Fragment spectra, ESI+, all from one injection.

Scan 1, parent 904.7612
293.2112;1.00 (C18H29O3+)
631.4931;0.66 (C39H67O6+)
605.4780;0.54 (C37H65O6+)
577.5190;0.48 (C37H69O4+)
275.2004;0.06
133.0859;0.05
95.0854;0.05
109.1010;0.03
869.7211;0.03
887.6659;0.03
121.1012;0.03
97.1011;0.03
177.1123;0.03
Level 3: C55H98O8 | [M+NH4]+ | TG 52:4;O2 or isomer. Only the total of carbons and double bonds is known. Compound class: triacylglycerol. Retention time: 10.1 min. Energy setting: 35.

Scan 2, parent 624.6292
606.6190;1.00 (C40H80NO2+ loss of H2O)
624.6295;0.25 (precursor)
284.2949;0.23 (C18H38NO+)
340.3580;0.17 (C22H46NO+)
266.2844;0.14 (C18H36N+)
89.0596;0.07
588.6078;0.06 (C40H78NO+ loss of 2 H2O)
95.0854;0.05 (C7H11+)
302.3055;0.05 (C18H40NO2+)
81.0698;0.04
368.3898;0.03 (C24H50NO+)
105.0699;0.03
256.2636;0.03 (C16H34NO+)
109.1011;0.03 (C8H13+)
133.0859;0.03
122.0964;0.02
485.4734;0.02
83.0854;0.02
503.4823;0.02
[M+H]+ of Cer 40:0;O2, C40H81NO3; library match, given at the level the spectrum supports. Class: ceramide. Retention time: 10.1 min. Energy setting: 35.

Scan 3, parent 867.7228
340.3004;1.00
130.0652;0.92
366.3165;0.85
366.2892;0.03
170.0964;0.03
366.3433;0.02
Not annotated. Retention time: 10.2 min. Energy setting: 35.

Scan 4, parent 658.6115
658.6111;1.00 (precursor)
89.0595;0.21
133.0857;0.17
459.2806;0.10
641.4831;0.08
177.1120;0.07
227.2006;0.03 (C14H27O2+)
85.1010;0.03 (C6H13+)
221.1382;0.03
87.0439;0.02 (C4H7O2+)
315.2895;0.02 (C19H39O3+)
117.0909;0.01 (C6H13O2+)
415.2552;0.01
353.2176;0.01
271.2634;0.01 (C17H35O2+)
474.5805;0.01
562.8435;0.01
545.1584;0.01
283.1750;0.01
506.7219;0.01
545.6567;0.01
120.9515;0.01
168.0216;0.01
102.0259;0.01
178.8879;0.01
Lipid Cer 41:1;O2 (C41H81NO3, [M+Na]+); chains and positions are not fixed. Another ion of the same compound would help confirm this. Confidence 0.93. Retention time: 10.2 min. Energy setting: 35.

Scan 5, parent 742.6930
724.6815;1.00 (C45H90NO5+ loss of H2O)
310.3104;0.37 (C20H40NO+)
706.6709;0.23 (C45H88NO4+ loss of 2 H2O)
742.6924;0.22 (precursor)
292.2997;0.20 (C20H38N+)
688.6610;0.10 (C45H86NO3+ loss of 3 H2O)
328.3210;0.10 (C20H42NO2+)
293.2836;0.05 (C20H37O+)
280.2995;0.04 (C19H38N+)
425.1133;0.04
414.3948;0.03
95.0853;0.03
298.3105;0.03
676.6610;0.03
456.4052;0.03
109.1010;0.03
282.3150;0.03
Formula C45H91NO6 ([M+H]+), rings plus double bonds: 1. No structure assigned. Retention time: 10.3 min. Energy setting: 35.

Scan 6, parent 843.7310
184.0734;1.00 (C5H15NO4P+)
843.7307;0.06 (precursor)
124.9997;0.06 (C2H6O4P+)
133.0858;0.05
89.0596;0.04
130.0649;0.04
341.3042;0.03
340.3005;0.03
177.1122;0.03
589.4841;0.03
587.4695;0.02
Lipid SM 44:1;O2 (C49H99N2O6P, [M+H]+); chains and positions are not fixed. Confidence 0.96. Retention time: 10.2 min. Energy setting: 35.

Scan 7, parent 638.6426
620.6335;1.00 (C41H82NO2+ loss of H2O)
354.3733;0.24 (C23H48NO+)
89.0595;0.24
638.6445;0.18 (precursor)
336.3625;0.13 (C23H46N+)
284.2957;0.12
602.6184;0.11
133.0857;0.10
87.0439;0.08 (C4H7O2+)
265.2722;0.07
177.1119;0.06
249.8370;0.05
372.3833;0.05 (C23H50NO2+)
264.7589;0.05
149.9719;0.05
286.7976;0.05
386.2549;0.05
109.1011;0.05 (C8H13+)
530.4181;0.05
329.7868;0.04
Ion C41H84NO3+, likely [M+H]+ of C41H83NO3; structure open. Confidence 0.94. Retention time: 10.3 min. Energy setting: 35.

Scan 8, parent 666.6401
264.2687;1.00 (C18H34N+)
630.6191;0.30 (C42H80NO2+ loss of 2 H2O)
648.6295;0.24 (C42H82NO3+ loss of H2O)
252.2686;0.17 (C17H34N+)
282.2792;0.12 (C18H36NO+)
618.6195;0.10 (C41H80NO2+ loss of CH4O2)
666.6404;0.06 (precursor)
89.0596;0.04
133.0858;0.04
384.3842;0.03 (C24H50NO2+)
82.0651;0.02
Tentative: Cer 42:1;O3 (C42H83NO4, [M+H]+). Retention time: 10.2 min. Energy setting: 35.

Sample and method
Sample origin: Homo sapiens
Instrument: Obitrap ID-X Tribrid
Time: 834 days post-mortem
Material: tibial bone
Clinical group: deceased body donor
Decomposition stage: Skeletonised
Method: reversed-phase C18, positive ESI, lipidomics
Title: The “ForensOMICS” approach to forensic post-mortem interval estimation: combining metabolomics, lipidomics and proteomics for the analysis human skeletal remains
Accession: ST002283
